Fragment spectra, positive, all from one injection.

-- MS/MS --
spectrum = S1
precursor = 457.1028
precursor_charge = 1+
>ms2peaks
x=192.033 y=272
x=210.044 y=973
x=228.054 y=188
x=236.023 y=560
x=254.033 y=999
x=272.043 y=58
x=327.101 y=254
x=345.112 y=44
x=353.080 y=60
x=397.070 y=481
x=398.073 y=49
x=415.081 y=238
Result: Not annotated. Elutes at 1.3 min.

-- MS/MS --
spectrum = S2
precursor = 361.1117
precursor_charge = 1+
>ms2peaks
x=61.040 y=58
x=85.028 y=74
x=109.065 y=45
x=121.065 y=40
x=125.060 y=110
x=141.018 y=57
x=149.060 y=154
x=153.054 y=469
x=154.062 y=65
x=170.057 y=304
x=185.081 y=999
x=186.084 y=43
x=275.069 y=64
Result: C15H21O10+; most likely C15H20O10 as [M+H]+. No structure assigned. Elutes at 1.9 min.
Peak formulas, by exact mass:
185.081 = C9H13O4+
170.057 = C8H10O4+•
153.054 = C8H9O3+
149.060 = C9H9O2+
141.018 = C6H5O4+
125.060 = C7H9O2+
121.065 = C8H9O+
109.065 = C7H9O+
85.028 = C4H5O2+

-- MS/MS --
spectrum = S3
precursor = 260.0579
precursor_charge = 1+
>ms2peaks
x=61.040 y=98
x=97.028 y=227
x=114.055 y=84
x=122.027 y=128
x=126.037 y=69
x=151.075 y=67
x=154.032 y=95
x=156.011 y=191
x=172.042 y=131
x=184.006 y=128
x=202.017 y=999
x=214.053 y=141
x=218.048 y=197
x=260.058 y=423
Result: C10H14NO5S+; most likely C10H13NO5S as [M+H]+. No structure assigned. Elutes at 1.7 min.
Peak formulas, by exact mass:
260.058 = precursor
218.048 = C8H12NO4S+ loss of C2H2O
214.053 = C9H12NO3S+ loss of CH2O2
202.017 = C7H8NO4S+ loss of C3H6O
184.006 = C7H6NO3S+ loss of C3H8O2
172.042 = C7H10NO2S+ loss of C3H4O3
156.011 = C6H6NO2S+
154.032 = C7H8NOS+
151.075 = C9H11O2+
126.037 = C6H8NS+
122.027 = C3H8NO2S+
114.055 = C5H8NO2+
97.028 = C5H5O2+

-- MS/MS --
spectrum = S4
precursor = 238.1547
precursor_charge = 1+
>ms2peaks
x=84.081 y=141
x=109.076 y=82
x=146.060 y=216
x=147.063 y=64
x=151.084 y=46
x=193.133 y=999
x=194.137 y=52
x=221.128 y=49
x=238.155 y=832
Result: Ion formula C12H20N3O2+; adduct and structure open. Class: Carboxylic acids and derivatives. Elutes at 0.4 min.
Peak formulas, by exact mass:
238.155 = precursor
221.128 = C12H17N2O2+ loss of NH3
193.133 = C11H17N2O+ loss of CH3NO
146.060 = C9H8NO+ loss of C3H12N2O
109.076 = C6H9N2+
84.081 = C5H10N+

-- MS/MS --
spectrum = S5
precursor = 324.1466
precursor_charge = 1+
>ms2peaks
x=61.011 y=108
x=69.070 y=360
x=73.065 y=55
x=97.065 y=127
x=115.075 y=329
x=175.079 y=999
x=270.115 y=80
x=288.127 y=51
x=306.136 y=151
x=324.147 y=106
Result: Formula only (level 4): C13H25NO6S, [M+H]+. Elutes at 2.1 min.
Peak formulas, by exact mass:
324.147 = precursor
306.136 = C13H24NO5S+ loss of H2O
288.127 = C13H22NO4S+ loss of 2 H2O
270.115 = C13H20NO3S+ loss of 3 H2O
175.079 = C8H15O2S+
115.075 = C6H11O2+
97.065 = C6H9O+
73.065 = C4H9O+
69.070 = C5H9+
61.011 = C2H5S+

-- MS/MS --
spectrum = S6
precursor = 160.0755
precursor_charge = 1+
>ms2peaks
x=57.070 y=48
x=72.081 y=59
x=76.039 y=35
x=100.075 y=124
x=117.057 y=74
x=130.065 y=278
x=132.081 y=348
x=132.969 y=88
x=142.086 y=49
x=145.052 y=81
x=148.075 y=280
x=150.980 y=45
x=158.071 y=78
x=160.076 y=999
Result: Ion formula C10H10NO+; adduct and structure open. Elutes at 1.9 min.
Peak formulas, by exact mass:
145.052 = C9H7NO+•
132.081 = C9H10N+ loss of CO
130.065 = C9H8N+ loss of CH2O
117.057 = C8H7N+•

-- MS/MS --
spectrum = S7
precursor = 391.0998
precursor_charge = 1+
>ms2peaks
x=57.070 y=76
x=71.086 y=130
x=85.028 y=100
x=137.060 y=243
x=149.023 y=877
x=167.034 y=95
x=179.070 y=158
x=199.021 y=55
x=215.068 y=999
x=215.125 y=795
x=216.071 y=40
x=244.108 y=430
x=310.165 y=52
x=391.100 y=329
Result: Ion formula C17H20NaO9+; adduct and structure open. Another ion of the same compound would help confirm this. Elutes at 2.0 min.
Peak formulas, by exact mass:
391.100 = precursor
244.108 = C13H17NaO3+•
215.068 = C11H12NaO3+
199.021 = C6H8NaO6+
179.070 = C10H11O3+
167.034 = C8H7O4+
149.023 = C8H5O3+
137.060 = C8H9O2+
85.028 = C4H5O2+
71.086 = C5H11+
57.070 = C4H9+

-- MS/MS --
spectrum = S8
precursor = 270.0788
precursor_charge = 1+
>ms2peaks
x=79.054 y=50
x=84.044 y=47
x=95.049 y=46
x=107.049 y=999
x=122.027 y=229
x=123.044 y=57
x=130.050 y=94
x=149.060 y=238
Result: C12H16NO4S+; most likely C12H15NO4S as [M+H]+. No structure assigned. Elutes at 1.3 min.
Peak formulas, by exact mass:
149.060 = C9H9O2+
130.050 = C5H8NO3+
123.044 = C7H7O2+
122.027 = C3H8NO2S+
107.049 = C7H7O+
95.049 = C6H7O+
84.044 = C4H6NO+
79.054 = C6H7+

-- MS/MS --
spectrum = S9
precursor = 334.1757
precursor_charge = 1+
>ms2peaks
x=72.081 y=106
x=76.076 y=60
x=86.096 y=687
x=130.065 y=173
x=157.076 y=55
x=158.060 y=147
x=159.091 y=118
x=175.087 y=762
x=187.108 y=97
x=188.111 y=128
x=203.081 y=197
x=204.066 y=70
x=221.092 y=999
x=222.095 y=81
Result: C17H24N3O4+; most likely C17H23N3O4 as [M+H]+. No structure assigned. Elutes at 1.0 min.
Peak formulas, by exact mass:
221.092 = C11H13N2O3+
204.066 = C11H10NO3+
203.081 = C11H11N2O2+
187.108 = C8H15N2O3+
175.087 = C10H11N2O+
159.091 = C10H11N2+
158.060 = C10H8NO+
157.076 = C10H9N2+
130.065 = C9H8N+
86.096 = C5H12N+
76.076 = C3H10NO+
72.081 = C4H10N+
Ranked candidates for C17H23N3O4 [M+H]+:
CC(C)CC(N)C(=O)NC(CC1C(=O)Nc2ccccc21)C(=O)O (in silico) 11%
something else 89%

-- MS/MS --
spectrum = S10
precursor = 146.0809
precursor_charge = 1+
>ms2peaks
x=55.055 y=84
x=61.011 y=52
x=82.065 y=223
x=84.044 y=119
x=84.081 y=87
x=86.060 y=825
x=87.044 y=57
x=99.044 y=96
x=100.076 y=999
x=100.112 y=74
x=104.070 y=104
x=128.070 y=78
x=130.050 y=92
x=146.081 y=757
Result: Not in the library, but it fragments like 3-hydroxybutyroyl 5-aminovaleric acid (CC(O)CC(=O)NCCCCC(=O)O) offset by -58.0419 = -C3H6O. Likely C6H11NO3, observed as [M+H]+. The link is tentative. Elutes at 0.8 min.
Peak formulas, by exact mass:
146.081 = precursor
130.050 = C5H8NO3+ loss of CH4
128.070 = C6H10NO2+ loss of H2O
104.070 = C4H10NO2+ loss of C2H2O
100.076 = C5H10NO+ loss of CH2O2
87.044 = C4H7O2+ loss of C2H5NO
86.060 = C4H8NO+ loss of C2H4O2
82.065 = C5H8N+ loss of CH2O2 + H2O
55.055 = C4H7+ loss of C2H5NO3

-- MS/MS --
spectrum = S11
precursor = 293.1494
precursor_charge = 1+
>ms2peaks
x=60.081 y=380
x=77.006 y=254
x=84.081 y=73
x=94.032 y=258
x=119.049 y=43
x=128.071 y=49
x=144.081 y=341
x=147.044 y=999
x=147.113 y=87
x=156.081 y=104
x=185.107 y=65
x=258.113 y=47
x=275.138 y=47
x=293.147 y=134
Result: C15H21N2O4+; most likely C15H20N2O4 as [M+H]+. No structure assigned. Elutes at 1.7 min.
Peak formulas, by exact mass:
293.147 = precursor
275.138 = C15H19N2O3+ loss of H2O
258.113 = C15H16NO3+ loss of H2O + NH3
185.107 = C12H13N2+
156.081 = C11H10N+
147.113 = C6H15N2O2+
147.044 = C9H7O2+
144.081 = C10H10N+
128.071 = C6H10NO2+
119.049 = C8H7O+
84.081 = C5H10N+
60.081 = C3H10N+

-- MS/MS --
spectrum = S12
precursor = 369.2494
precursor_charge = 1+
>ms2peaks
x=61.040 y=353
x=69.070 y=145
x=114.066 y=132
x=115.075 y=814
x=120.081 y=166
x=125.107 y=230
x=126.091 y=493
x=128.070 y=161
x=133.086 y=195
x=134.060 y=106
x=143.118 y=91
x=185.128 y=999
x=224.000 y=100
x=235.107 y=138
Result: Ion formula C18H33N4O4+; adduct and structure open. Elutes at 0.7 min.
Peak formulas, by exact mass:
185.128 = C9H17N2O2+
143.118 = C7H15N2O+
134.060 = C8H8NO+
128.070 = C6H10NO2+
126.091 = C7H12NO+
125.107 = C7H13N2+
120.081 = C8H10N+
115.075 = C6H11O2+
114.066 = C4H8N3O+
69.070 = C5H9+

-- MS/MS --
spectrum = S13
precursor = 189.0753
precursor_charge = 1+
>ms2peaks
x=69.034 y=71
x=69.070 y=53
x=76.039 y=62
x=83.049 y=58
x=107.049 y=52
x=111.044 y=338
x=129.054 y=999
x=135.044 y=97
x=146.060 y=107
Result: Ion formula C8H13O5+; adduct and structure open. Elutes at 0.8 min.
Peak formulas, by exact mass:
135.044 = C8H7O2+ loss of 3 H2O
129.054 = C6H9O3+ loss of C2H4O2
111.044 = C6H7O2+ loss of C2H6O3
107.049 = C7H7O+ loss of CH6O4
83.049 = C5H7O+
69.070 = C5H9+
69.034 = C4H5O+

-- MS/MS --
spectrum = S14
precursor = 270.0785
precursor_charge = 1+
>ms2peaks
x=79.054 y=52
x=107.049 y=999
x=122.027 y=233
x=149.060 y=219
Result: C12H16NO4S+; most likely C12H15NO4S as [M+H]+. No structure assigned. Elutes at 1.8 min.
Peak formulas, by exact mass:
149.060 = C9H9O2+
122.027 = C3H8NO2S+
107.049 = C7H7O+
79.054 = C6H7+
Ranked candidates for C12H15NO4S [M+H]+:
NC(CSC(CC(=O)O)c1ccccc1)C(=O)O (in silico) 21%
something else 79%

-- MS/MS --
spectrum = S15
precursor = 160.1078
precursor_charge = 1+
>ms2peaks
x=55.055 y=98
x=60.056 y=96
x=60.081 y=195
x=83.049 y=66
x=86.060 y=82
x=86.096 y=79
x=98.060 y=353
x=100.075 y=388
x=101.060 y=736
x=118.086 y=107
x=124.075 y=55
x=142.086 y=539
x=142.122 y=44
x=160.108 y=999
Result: C6H14N3O2+; most likely C6H13N3O2 as [M+H]+. No structure assigned. Elutes at 0.4 min.
Peak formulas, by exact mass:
160.108 = precursor
118.086 = C5H12NO2+ loss of CH2N2
101.060 = C5H9O2+ loss of CH5N3
100.075 = C5H10NO+ loss of CH4N2O
98.060 = C5H8NO+ loss of CH6N2O
86.096 = C5H12N+ loss of CH2N2O2
86.060 = C4H8NO+ loss of C2H6N2O
83.049 = C5H7O+ loss of CH7N3O
60.081 = C3H10N+
55.055 = C4H7+
Ranked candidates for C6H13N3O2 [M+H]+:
delta-guanidinovaleric acid, N=C(N)NCCCCC(=O)O 14%
something else 86%

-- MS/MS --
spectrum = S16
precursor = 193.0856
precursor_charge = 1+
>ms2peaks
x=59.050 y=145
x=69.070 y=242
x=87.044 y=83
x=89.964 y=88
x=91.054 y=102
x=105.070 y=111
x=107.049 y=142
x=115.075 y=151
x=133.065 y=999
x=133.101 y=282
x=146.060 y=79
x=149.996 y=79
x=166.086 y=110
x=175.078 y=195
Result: Ion formula C11H13O3+; adduct and structure open. Elutes at 2.0 min.
Peak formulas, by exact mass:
133.065 = C9H9O+ loss of C2H4O2
107.049 = C7H7O+ loss of C4H6O2
105.070 = C8H9+ loss of C3H4O3
91.054 = C7H7+
87.044 = C4H7O2+
69.070 = C5H9+
59.050 = C3H7O+

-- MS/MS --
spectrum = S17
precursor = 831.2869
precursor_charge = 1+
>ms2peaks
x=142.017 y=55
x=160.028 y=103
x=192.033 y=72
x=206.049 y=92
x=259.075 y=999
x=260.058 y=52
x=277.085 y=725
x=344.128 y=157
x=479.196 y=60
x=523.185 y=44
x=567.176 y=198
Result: Unassigned. Elutes at 1.5 min.

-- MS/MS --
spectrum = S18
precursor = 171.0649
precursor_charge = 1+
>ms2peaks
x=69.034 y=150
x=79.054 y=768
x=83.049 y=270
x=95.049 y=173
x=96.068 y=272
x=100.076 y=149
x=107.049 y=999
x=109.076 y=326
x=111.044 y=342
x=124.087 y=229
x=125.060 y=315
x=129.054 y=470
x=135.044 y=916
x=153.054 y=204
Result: Ion formula C8H11O4+; adduct and structure open. Elutes at 0.9 min.
Peak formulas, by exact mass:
153.054 = C8H9O3+ loss of H2O
135.044 = C8H7O2+ loss of 2 H2O
129.054 = C6H9O3+ loss of C2H2O
125.060 = C7H9O2+ loss of CH2O2
111.044 = C6H7O2+ loss of C2H4O2
107.049 = C7H7O+ loss of CH2O2 + H2O
95.049 = C6H7O+ loss of C2H4O3
83.049 = C5H7O+ loss of C3H4O3
79.054 = C6H7+ loss of C2H4O4
69.034 = C4H5O+

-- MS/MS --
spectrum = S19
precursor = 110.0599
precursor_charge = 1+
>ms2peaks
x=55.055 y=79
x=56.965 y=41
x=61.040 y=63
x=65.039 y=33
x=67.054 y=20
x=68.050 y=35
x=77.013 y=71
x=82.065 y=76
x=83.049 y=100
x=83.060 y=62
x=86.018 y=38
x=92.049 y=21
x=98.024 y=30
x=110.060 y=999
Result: Ion formula C6H8NO+; adduct and structure open. Elutes at 1.3 min.
Peak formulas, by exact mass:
110.060 = precursor
92.049 = C6H6N+ loss of H2O
83.049 = C5H7O+ loss of HCN
82.065 = C5H8N+ loss of CO
68.050 = C4H6N+ loss of C2H2O
67.054 = C5H7+ loss of HNCO
65.039 = C5H5+ loss of CH3NO
55.055 = C4H7+ loss of C2HNO

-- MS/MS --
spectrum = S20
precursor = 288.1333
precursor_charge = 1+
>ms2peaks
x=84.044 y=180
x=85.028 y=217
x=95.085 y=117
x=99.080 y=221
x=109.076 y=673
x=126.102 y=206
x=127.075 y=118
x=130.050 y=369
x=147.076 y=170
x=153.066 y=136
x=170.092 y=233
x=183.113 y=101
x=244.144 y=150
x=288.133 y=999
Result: Best ion formula, uncertain: C15H18N3O3+. Elutes at 0.8 min.
Peak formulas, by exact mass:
288.133 = precursor
244.144 = C14H18N3O+ loss of CO2
183.113 = C9H15N2O2+
170.092 = C7H12N3O2+
153.066 = C7H9N2O2+
147.076 = C5H11N2O3+
130.050 = C5H8NO3+
127.075 = C7H11O2+
126.102 = C6H12N3+
109.076 = C6H9N2+
99.080 = C6H11O+
95.085 = C7H11+
85.028 = C4H5O2+
84.044 = C4H6NO+

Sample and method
Sample origin: Homo sapiens
Instrument: Q Exactive
Material: urine
Method: C18 RP-UHPLC, positive mode, Q Exactive
Clinical group: no diabetes, overweight
Title: IIN - Seed Urine Data
Accession: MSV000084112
